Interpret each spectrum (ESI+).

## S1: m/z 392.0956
168.041(5) C9H7NNaO+, 177.005(5), 203.051(31), 204.054(5), 213.036(6), 230.042(100) C10H9NNaO4+,
231.045(13), 392.095(78) C16H19NNaO9+ (precursor)
Identity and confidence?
Ion C16H19NNaO9+, likely [M+Na]+ of C16H19NO9; structure open. Estimated probability 0.98. It comes off at 35 s.
Possible structures for C16H19NO9 [M+Na]+ (probability): 16% O=C(O)CC1(OC2OC(CO)C(O)C(O)C2O)C(=O)Nc2ccccc21; 84% not listed

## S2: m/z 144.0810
84.960(5), 91.056(22), 102.047(5), 115.054(55) C9H7+, 116.061(7), 117.058(41) C8H7N+•,
118.065(11) C8H8N+, 127.053(11), 128.064(8), 140.049(6), 142.063(14), 144.080(100) C10H10N+ (precursor)
What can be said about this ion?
Ion formula C10H10N+; adduct and structure open. Likely class: Indoles and derivatives. Estimated probability 1.00. It comes off at 118 s.

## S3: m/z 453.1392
123.045(29) C7H7O2+, 139.039(100) C7H7O3+, 140.044(7), 147.045(12) C9H7O2+, 161.057(4), 163.038(10) C9H7O3+,
165.055(16) C9H9O3+, 181.049(5) C9H9O4+, 207.066(6) C11H11O4+, 273.076(6) C15H13O5+, 287.061(12) C8H15O11+, 288.060(14),
291.087(12) C15H15O6+
Best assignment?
Ion C21H25O11+, likely [M+H]+ of C21H24O11; structure open. Likely class: Flavonoids. Estimated probability 0.97. It comes off at 147 s.
Possible structures for C21H24O11 [M+H]+ (probability): 50% Catechin 7-O-glucopyranoside, OCC1OC(Oc2cc(O)c3c(c2)OC(c2ccc(O)c(O)c2)C(O)C3)C(O)C(O)C1O; 17% Catechin-5-O-glucoside, OCC1OC(Oc2cc(O)cc3c2CC(O)C(c2ccc(O)c(O)c2)O3)C(O)C(O)C1O; 7% Catechin 4'-O-glucopyranoside, OCC1OC(Oc2ccc(C3Oc4cc(O)cc(O)c4CC3O)cc2O)C(O)C(O)C1O; 5% Catechin 3'-glucoside, OCC1OC(Oc2cc(C3Oc4cc(O)cc(O)c4CC3O)ccc2O)C(O)C(O)C1O; 21% not listed

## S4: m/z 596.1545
130.050(60) C5H8NO3+, 139.040(29) C7H7O3+, 163.039(17) C9H7O3+, 183.011(32) C8H7O3S+, 209.025(25), 287.055(100),
288.058(18), 303.031(45) C6H11N2O12+, 312.053(22), 329.080(66) C13H17N2O6S+, 331.081(18), 383.090(27) C22H13N3O4+•,
458.123(39) C18H24N3O9S+, 521.126(18)
What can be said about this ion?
Ion C25H30N3O12S+, likely [M+H]+ of C25H29N3O12S; structure open. Likely class: Carboxylic acids and derivatives. Estimated probability 0.93. It comes off at 180 s.
Possible structures for C25H29N3O12S [M+H]+ (probability): 8% NC(CCC(=O)NC(CSc1cc(C2Oc3cc(O)cc(O)c3CC2O)cc(O)c1O)C(=O)NCC(=O)O)C(=O)O (in silico); 7% NC(CCC(=O)NC(CSc1c(C2Oc3cc(O)cc(O)c3CC2O)ccc(O)c1O)C(=O)NCC(=O)O)C(=O)O (in silico); 85% not listed

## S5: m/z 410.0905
136.061(9) C4H10NO4+, 139.039(100) C7H7O3+, 140.041(10), 155.016(53) C7H7O2S+, 162.039(10) C5H8NO5+, 163.039(11) C9H7O3+,
179.017(14), 183.011(79) C8H7O3S+, 184.014(10), 225.022(9) C10H9O4S+, 255.034(14), 272.061(12),
303.032(54) C15H11O5S+, 304.038(9)
What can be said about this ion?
Ion formula C18H20NO8S+; adduct and structure open. Likely class: Flavonoids. Estimated probability 0.99. It comes off at 182 s.

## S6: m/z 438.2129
137.060(100) C8H9O2+, 147.044(33) C9H7O2+, 149.060(57) C9H9O2+, 150.065(19), 151.076(17) C9H11O2+, 161.060(25) C10H9O2+,
175.076(24) C11H11O2+, 179.070(20) C10H11O3+, 285.113(18), 299.130(49), 311.127(20), 327.123(29) C19H19O5+,
329.138(18), 359.150(21) C20H23O6+
What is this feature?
Ion C22H32NO8+, likely [M+NH4]+ of C22H28O8; structure open. Estimated probability 0.95. It comes off at 183 s.

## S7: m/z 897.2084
287.055(100) C15H11O6+, 288.059(17), 449.108(54) C21H21O11+, 450.112(14)
Best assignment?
Ion formula C42H41O22+; adduct and structure open. Likely class: Flavonoids. Estimated probability 0.94. It comes off at 187 s.

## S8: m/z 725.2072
107.050(18) C7H7O+, 139.039(21) C7H7O3+, 147.044(30) C9H7O2+, 231.066(24) C13H11O4+, 245.084(14), 255.065(19) C15H11O4+,
257.079(12), 273.076(100) C15H13O5+, 274.076(18), 275.058(14), 285.079(11), 287.054(12),
291.085(12), 393.098(12) C22H17O7+
Identity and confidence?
Ion C36H37O16+, likely [M+H]+ of C36H36O16; structure open. Likely class: Flavonoids. Estimated probability 0.98. It comes off at 187 s.
Possible structures for C36H36O16 [M+H]+ (probability): 9% OCC1OC(OC2Cc3c(O)cc(O)c(C4c5c(O)cc(O)cc5OC(c5ccc(O)cc5)C4O)c3OC2c2ccc(O)c(O)c2)C(O)C(O)C1O; 4% OCC1OC(OC2C(c3ccc(O)cc3)Oc3cc(O)cc(O)c3C2c2c(O)cc(O)c3c2OC(c2ccc(O)c(O)c2)C(O)C3)C(O)C(O)C1O; 87% not listed

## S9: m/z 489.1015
85.030(11), 137.023(26) C7H5O3+, 287.055(100) C15H11O6+, 288.056(18), 309.038(46) C15H10NaO6+, 310.046(10),
313.070(13) C17H13O6+, 327.047(82) C15H12NaO7+, 328.051(18), 361.023(26), 362.026(9), 379.033(22),
471.091(17) C21H20NaO11+, 489.099(72) C21H22NaO12+ (precursor)
Annotation?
Ion C21H22NaO12+, likely [M+Na]+ of C21H22O12; structure open. Estimated probability 0.93. It comes off at 190 s.

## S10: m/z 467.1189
137.023(100) C7H5O3+, 138.026(9), 139.038(5) C7H7O3+, 179.034(6) C9H7O4+, 203.033(3), 287.054(5),
303.051(15) C15H11O7+, 305.066(12) C15H13O7+
What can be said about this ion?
Ion formula C21H23O12+; adduct and structure open. Estimated probability 0.99. It comes off at 191 s.

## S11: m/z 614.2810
133.065(17) C9H9O+, 137.060(18) C8H9O2+, 149.060(20) C9H9O2+, 161.060(16) C10H9O2+, 163.075(23) C10H11O2+, 165.091(21) C10H13O2+,
167.071(29) C9H11O3+, 181.086(50) C10H13O3+, 189.091(39) C12H13O2+, 191.071(26) C11H11O3+, 207.101(100) C12H15O3+, 208.105(14),
209.081(23) C11H13O4+, 361.165(55) C20H25O6+
What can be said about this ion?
Ion C29H44NO13+, likely [M+NH4]+ of C29H40O13; structure open. Estimated probability 0.97. It comes off at 197 s.

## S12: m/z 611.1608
103.039(4) C4H7O3+, 127.040(14) C6H7O3+, 137.023(100) C7H5O3+, 138.026(7), 145.049(8) C6H9O4+, 179.034(12) C9H7O4+,
203.033(4) C11H7O4+, 287.055(62) C15H11O6+, 288.058(11), 301.070(13) C16H13O6+, 305.066(47) C15H13O7+, 306.069(6),
329.067(10) C17H13O7+, 593.154(4)
Which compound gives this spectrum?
Ion formula C27H31O16+; adduct and structure open. Estimated probability 0.99. It comes off at 199 s.

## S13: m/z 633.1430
137.024(11) C7H5O3+, 287.054(6) C15H11O6+, 309.039(16) C17H9O6+, 327.046(13), 329.084(45) C12H18NaO9+, 361.025(4) C9H13O15+,
571.144(5) C26H28NaO13+, 615.134(11) C27H28NaO15+, 616.136(8), 633.142(100) C27H30NaO16+ (precursor)
Which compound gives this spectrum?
Ion C27H30NaO16+, likely [M+Na]+ of C27H30O16; structure open. Estimated probability 0.97. It comes off at 200 s.

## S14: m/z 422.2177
107.049(16) C7H7O+, 119.049(10) C8H7O+, 137.060(51) C8H9O2+, 147.044(27) C9H7O2+, 151.076(18) C9H11O2+, 161.060(47) C10H9O2+,
161.096(9) C11H13O+, 162.066(12), 163.076(100) C10H11O2+, 181.087(19) C10H13O3+, 189.091(42) C12H13O2+, 207.102(20) C12H15O3+,
285.114(10), 311.128(17) C19H19O4+
Identity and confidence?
Ion C22H32NO7+, likely [M+NH4]+ of C22H28O7; structure open. Estimated probability 0.98. It comes off at 204 s.

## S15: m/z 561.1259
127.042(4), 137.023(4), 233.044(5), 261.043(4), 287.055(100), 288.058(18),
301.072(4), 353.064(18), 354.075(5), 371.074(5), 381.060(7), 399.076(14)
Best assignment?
Unassigned. It comes off at 209 s.

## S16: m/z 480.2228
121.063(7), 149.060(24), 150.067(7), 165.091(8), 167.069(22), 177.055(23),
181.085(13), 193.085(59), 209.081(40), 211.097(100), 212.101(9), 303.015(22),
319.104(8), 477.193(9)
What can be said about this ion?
Unknown. It comes off at 222 s.

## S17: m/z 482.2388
133.066(5) C9H9O+, 149.060(9) C9H9O2+, 150.066(5), 151.075(5) C9H11O2+, 163.039(3), 165.091(9) C10H13O2+,
167.070(10) C9H11O3+, 177.055(11) C10H9O3+, 181.085(4), 193.086(74) C11H13O3+, 194.090(11), 209.080(14) C11H13O4+,
211.097(100) C11H15O4+, 212.100(13)
Annotation?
Ion C24H36NO9+, likely [M+NH4]+ of C24H32O9; structure open. Estimated probability 0.99. It comes off at 224 s.

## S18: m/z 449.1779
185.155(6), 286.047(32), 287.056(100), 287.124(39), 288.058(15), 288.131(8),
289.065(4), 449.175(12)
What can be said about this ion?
No confident match or formula. It comes off at 231 s.

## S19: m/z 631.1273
267.086(6) C13H15O6+, 303.022(4), 303.050(18) C15H11O7+, 304.054(6), 324.019(5), 325.032(3) C15H10NaO7+,
329.085(52) C12H18NaO9+, 330.086(6), 377.019(9) C7H14NaO16+, 395.028(8), 521.051(7), 571.103(5),
622.042(4), 631.128(100) C27H28NaO16+ (precursor)
Annotation?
Ion C27H28NaO16+, likely [M+Na]+ of C27H28O16; structure open. Estimated probability 0.96. It comes off at 234 s.

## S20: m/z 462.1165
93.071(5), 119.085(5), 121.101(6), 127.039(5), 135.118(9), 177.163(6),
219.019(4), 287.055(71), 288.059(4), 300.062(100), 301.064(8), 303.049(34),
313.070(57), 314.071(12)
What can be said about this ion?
Unassigned. It comes off at 250 s.

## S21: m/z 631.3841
159.117(27) C12H15+, 175.149(26), 185.132(28) C14H17+, 187.148(65) C14H19+, 199.149(37) C15H19+, 201.164(53) C15H21+,
203.144(40) C14H19O+, 213.164(38) C16H21+, 219.175(29) C15H23O+, 249.148(35) C15H21O3+, 405.316(100) C29H41O+, 407.331(35) C29H43O+,
423.327(33) C29H43O2+, 451.322(39) C30H43O3+
Which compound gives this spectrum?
Ion formula C36H55O9+; adduct and structure open. Estimated probability 0.97. It comes off at 256 s.

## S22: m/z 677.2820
166.087(21) C9H12NO2+, 204.067(33) C11H10NO3+, 285.123(24) C16H17N2O3+, 303.134(24) C16H19N2O4+, 325.118(41) C18H17N2O4+, 357.145(11) C19H21N2O5+,
456.155(11) C26H22N3O5+, 462.167(23) C25H24N3O6+, 474.167(83) C26H24N3O6+, 475.171(27), 585.235(14) C32H33N4O7+, 609.235(17) C34H33N4O7+,
627.246(100) C34H35N4O8+, 628.248(41)
Best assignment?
Ion C35H41N4O10+, likely [M+H]+ of C35H40N4O10; structure open. Likely class: Tetrapyrroles and derivatives. Estimated probability 0.99. It comes off at 260 s.
Possible structures for C35H40N4O10 [M+H]+ (probability): 11% Ep-PxB-3, COC(=O)C1C(=O)c2c([nH]c(Cc3[nH]c(C=O)c(C)c3CCO)c2C)C1c1[nH]c(C=C2NC(=O)C(C(O)CO)=C2C)c(C)c1CCC(=O)O (in silico); 89% not listed

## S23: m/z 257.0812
103.054(15) C8H7+, 131.049(23) C9H7O+, 153.018(100) C7H5O4+, 154.022(5), 257.081(17) C15H13O4+ (precursor)
Annotation?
Pinocembrin, C15H12O4, [M+H]+, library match (level 2). SMILES O=C1CC(c2ccccc2)Oc2cc(O)cc(O)c21. Compound class: Phenylpropanoids and polyketides / Flavonoids. It comes off at 264 s.

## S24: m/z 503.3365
119.085(9) C9H11+, 145.101(13) C11H13+, 147.117(8) C11H15+, 175.147(11), 185.132(10) C14H17+, 187.148(22) C14H19+,
199.149(14) C15H19+, 201.163(9), 203.143(12) C14H19O+, 249.148(10), 421.312(19), 455.316(100) C29H43O4+,
456.318(34), 457.322(12)
What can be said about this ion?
Ion formula C30H47O6+; adduct and structure open. Estimated probability 1.00. It comes off at 297 s.

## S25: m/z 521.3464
119.086(17) C9H11+, 173.132(15) C13H17+, 185.132(22) C14H17+, 187.147(43), 199.147(24), 201.162(22),
203.142(18), 249.149(25) C15H21O3+, 391.301(18), 403.298(17), 421.313(18), 455.316(100) C29H43O4+,
456.318(38), 485.328(19) C30H45O5+
Annotation?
Ion C30H49O7+, likely [M+H]+ of C30H48O7; structure open. Estimated probability 0.98. It comes off at 297 s.

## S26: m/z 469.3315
119.086(63) C9H11+, 121.101(59) C9H13+, 133.101(68) C10H13+, 145.101(58) C11H13+, 159.117(80) C12H15+, 173.133(53) C13H17+,
185.133(58) C14H17+, 187.148(89) C14H19+, 199.148(77) C15H19+, 201.164(100) C15H21+, 203.143(53) C14H19O+, 213.164(52) C16H21+,
219.174(62) C15H23O+, 405.315(86) C29H41O+
What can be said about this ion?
Ion formula C30H45O4+; adduct and structure open. Likely class: Prenol lipids. Estimated probability 1.00. It comes off at 311 s.

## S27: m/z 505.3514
107.085(40) C8H11+, 119.086(41) C9H11+, 133.101(44) C10H13+, 145.102(40) C11H13+, 147.117(47) C11H15+, 159.117(41) C12H15+,
175.148(37) C13H19+, 187.148(100) C14H19+, 199.148(40) C15H19+, 201.164(50) C15H21+, 203.142(37), 213.164(42) C16H21+,
405.315(37), 423.324(32)
Which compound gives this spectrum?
Ion formula C30H49O6+; adduct and structure open. Estimated probability 1.00. It comes off at 326 s.

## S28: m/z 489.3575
119.085(19) C9H11+, 133.100(18), 147.117(86) C11H15+, 159.117(18) C12H15+, 177.164(26) C13H21+, 187.148(45) C14H19+,
189.164(29) C14H21+, 201.164(92) C15H21+, 202.167(18), 205.159(100) C14H21O+, 206.162(18), 219.175(30) C15H23O+,
407.331(29) C29H43O+, 425.342(21) C29H45O2+
What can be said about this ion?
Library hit: euscaphic acid; C30H48O5; [M+H]+; CC1CCC2(C(=O)O)CCC3(C)C(=CCC4C5(C)CC(O)C(O)C(C)(C)C5CCC43C)C2C1(C)O. The spectrum does not separate it from arjunic acid (CC1(C)CCC2(C(=O)O)CCC3(C)C(=CCC4C5(C)CC(O)C(O)C(C)(C)C5CCC43C)C2C1O). (Lipids and lipid-like molecules > Prenol lipids). It comes off at 365 s.

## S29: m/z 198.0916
115.054(15) C9H7+, 128.062(18) C10H8+•, 141.069(43) C11H9+, 152.063(100) C12H8+•, 153.069(92) C12H9+, 156.080(54) C11H10N+,
167.073(87) C12H9N+•, 168.081(46) C12H10N+, 169.065(13) C12H9O+, 169.089(29) C12H11N+•, 170.096(79) C12H12N+, 179.060(16),
184.075(25) C12H10NO+, 198.092(16) C13H12NO+ (precursor)
What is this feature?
Ion C13H12NO+, likely [M+H]+ of C13H11NO; structure open. Estimated probability 0.97. It comes off at 371 s.

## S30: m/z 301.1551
141.069(5), 143.088(7), 152.061(8), 153.070(33) C12H9+, 154.071(7), 168.081(23) C12H10N+,
169.086(7), 170.097(100) C12H12N+, 171.100(11), 184.075(27) C12H10NO+, 196.072(8), 198.093(27) C13H12NO+ (*Nc1cc(-c2ccccc2)ccc1OC),
199.099(35) C13H13NO+•, 284.300(9)
Annotation?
Putatively Bifenazate (C17H20N2O3, [M+H]+): COc1ccc(-c2ccccc2)cc1NNC(=O)OC(C)C A positional isomer or stereoisomer could give the same spectrum. Compound class: Benzene and substituted derivatives. It comes off at 372 s.

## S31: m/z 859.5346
184.073(4), 265.010(4), 283.019(100) C6H13NaO9P+, 284.022(11), 577.521(14) C37H69O4+, 578.520(8),
579.521(4), 599.502(6) C37H68NaO4+, 859.528(27) C43H81NaO13P+ (precursor)
Identity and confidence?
Ion C43H81NaO13P+, likely [M+Na]+ of C43H81O13P; structure open. Likely class: Glycerophospholipids. Estimated probability 0.96. It comes off at 497 s.

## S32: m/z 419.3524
136.052(4), 137.059(60) C8H9O2+, 138.062(6), 149.096(4) C10H13O+, 163.076(22) C10H11O2+, 164.079(3),
176.081(3), 177.091(100) C11H13O2+, 178.094(13), 191.107(37) C12H15O2+
Which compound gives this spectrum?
Ion C27H47O3+, likely [M+H]+ of C27H46O3; structure open. Likely class: Prenol lipids. Estimated probability 0.97. It comes off at 521 s.
Possible structures for C27H46O3 [M+H]+ (probability): 49% Cc1cc(O)cc2c1OC(C)(CCCC(C)CCCC(C)CCCC(C)CO)CC2; 51% not listed

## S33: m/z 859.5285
283.019(100) C6H13NaO9P+, 284.023(8), 285.026(5), 577.519(16), 578.522(11), 599.497(4),
600.504(3), 603.539(7), 859.531(28) C43H81NaO13P+ (precursor)
Best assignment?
Ion C43H81NaO13P+, likely [M+Na]+ of C43H81O13P; structure open. Likely class: Glycerophospholipids. Estimated probability 0.97. It comes off at 531 s.

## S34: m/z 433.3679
150.068(3), 151.075(100) C9H11O2+, 152.079(11), 177.091(7) C11H13O2+, 191.107(26) C12H15O2+, 192.110(4),
205.123(7) C13H17O2+
What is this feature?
Ion C28H49O3+, likely [M+H]+ of C28H48O3; structure open. Likely class: Prenol lipids. Estimated probability 0.96. It comes off at 537 s.
Possible structures for C28H48O3 [M+H]+ (probability): 30% 13'-Hydroxy-gamma-tocopherol, Cc1c(O)cc2c(c1C)OC(C)(CCCC(C)CCCC(C)CCCC(C)CO)CC2; 4% Cc1cc(O)c(C)c2c1OC(C)(CCCC(C)CCCC(C)CCCC(C)CO)CC2 (in silico); 66% not listed

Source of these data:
Source given for the study: food metagenome
Acquired on: maXis
Preparation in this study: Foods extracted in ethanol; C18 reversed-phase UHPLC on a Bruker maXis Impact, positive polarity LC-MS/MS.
Dose: 25x dilution
Method: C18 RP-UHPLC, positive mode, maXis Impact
Material: food
Extract: ethanol
Study: FOOD Project - Plate 1
